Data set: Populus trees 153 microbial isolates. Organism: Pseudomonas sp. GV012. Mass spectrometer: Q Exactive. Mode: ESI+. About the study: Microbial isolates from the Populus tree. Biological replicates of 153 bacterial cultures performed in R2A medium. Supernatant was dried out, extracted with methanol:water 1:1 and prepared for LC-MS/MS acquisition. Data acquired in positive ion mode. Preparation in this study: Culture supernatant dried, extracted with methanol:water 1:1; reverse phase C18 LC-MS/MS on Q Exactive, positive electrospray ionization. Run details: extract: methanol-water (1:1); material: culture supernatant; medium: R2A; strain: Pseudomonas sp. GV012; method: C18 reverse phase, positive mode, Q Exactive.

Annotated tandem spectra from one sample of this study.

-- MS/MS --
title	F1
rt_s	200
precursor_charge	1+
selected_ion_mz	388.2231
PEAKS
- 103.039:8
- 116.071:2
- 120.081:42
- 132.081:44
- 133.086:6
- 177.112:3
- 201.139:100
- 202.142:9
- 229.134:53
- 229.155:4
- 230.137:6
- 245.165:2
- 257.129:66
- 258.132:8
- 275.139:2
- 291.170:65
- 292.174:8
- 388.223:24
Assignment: Ion C21H30N3O4+, likely [M+H]+ of C21H29N3O4; structure open. Class: Carboxylic acids and derivatives. Estimated probability 0.87.
Annotated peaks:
- 388.223 C21H30N3O4+ precursor
- 291.170 C16H23N2O3+ loss of C5H7NO
- 257.129 C15H17N2O2+
- 229.134 C14H17N2O+
- 201.139 C13H17N2+
- 132.081 C9H10N+
- 120.081 C8H10N+
- 103.039 C4H7O3+

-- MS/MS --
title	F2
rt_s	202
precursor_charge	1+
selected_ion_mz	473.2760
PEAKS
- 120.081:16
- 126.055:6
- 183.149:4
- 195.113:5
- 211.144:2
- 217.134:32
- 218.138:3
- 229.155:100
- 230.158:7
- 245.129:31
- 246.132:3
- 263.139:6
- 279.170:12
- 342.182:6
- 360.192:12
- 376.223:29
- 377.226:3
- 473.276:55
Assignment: Ion C25H37N4O5+, likely [M+H]+ of C25H36N4O5; structure open. Estimated probability 1.00.
Annotated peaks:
- 473.276 C25H37N4O5+ precursor
- 376.223 C20H30N3O4+ loss of C5H7NO
- 360.192 C19H26N3O4+
- 342.182 C19H24N3O3+
- 279.170 C15H23N2O3+
- 263.139 C14H19N2O3+
- 245.129 C14H17N2O2+
- 229.155 C11H21N2O3+
- 217.134 C13H17N2O+
- 195.113 C10H15N2O2+
- 126.055 C6H8NO2+
- 120.081 C8H10N+

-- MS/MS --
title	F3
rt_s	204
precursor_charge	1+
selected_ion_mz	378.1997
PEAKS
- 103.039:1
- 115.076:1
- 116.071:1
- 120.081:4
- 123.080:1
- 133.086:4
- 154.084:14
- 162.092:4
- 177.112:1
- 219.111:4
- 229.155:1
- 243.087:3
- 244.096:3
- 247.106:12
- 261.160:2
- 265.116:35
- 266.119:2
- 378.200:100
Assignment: Ion C17H29N3NaO5+, likely [M+Na]+ of C17H29N3O5; structure open. Estimated probability 0.95.
Annotated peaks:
- 378.200 C17H29N3NaO5+ precursor
- 265.116 C11H18N2NaO4+
- 261.160 C15H21N2O2+
- 247.106 C11H16N2NaO3+
- 219.111 C10H16N2NaO2+
- 162.092 C10H12NO+
- 154.084 C6H13NNaO2+
- 120.081 C8H10N+
- 103.039 C4H7O3+

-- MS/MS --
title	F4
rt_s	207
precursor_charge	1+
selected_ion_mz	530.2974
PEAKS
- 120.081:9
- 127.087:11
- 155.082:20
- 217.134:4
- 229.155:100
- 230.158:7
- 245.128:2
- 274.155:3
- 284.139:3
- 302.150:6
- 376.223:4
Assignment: Ion C27H40N5O6+, likely [M+H]+ of C27H39N5O6; structure open. Class: Polypeptides. Estimated probability 0.98.
Ranked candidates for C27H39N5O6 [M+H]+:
- CCC(C)C(NC(=O)C1CCCN1C(=O)C(Cc1ccccc1)NC(=O)C1CCCN1C(=O)CN)C(=O)O 0.49
- CC(C)CC(NC(=O)C1CCCN1C(=O)C(Cc1ccccc1)NC(=O)C1CCCN1C(=O)CN)C(=O)O 0.21
- other 0.30
Annotated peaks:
- 376.223 C20H30N3O4+
- 302.150 C16H20N3O3+
- 229.155 C11H21N2O3+
- 155.082 C7H11N2O2+
- 127.087 C6H11N2O+
- 120.081 C8H10N+

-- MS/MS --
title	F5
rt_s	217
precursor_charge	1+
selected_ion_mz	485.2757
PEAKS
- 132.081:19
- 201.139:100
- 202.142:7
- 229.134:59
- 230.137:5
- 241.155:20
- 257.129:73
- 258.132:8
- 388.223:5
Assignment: Ion C26H37N4O5+, likely [M+H]+ of C26H36N4O5; structure open. Class: Carboxylic acids and derivatives. Estimated probability 0.95.
Annotated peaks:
- 388.223 C21H30N3O4+ loss of C5H7NO
- 257.129 C15H17N2O2+
- 241.155 C12H21N2O3+
- 229.134 C14H17N2O+
- 201.139 C13H17N2+
- 132.081 C9H10N+
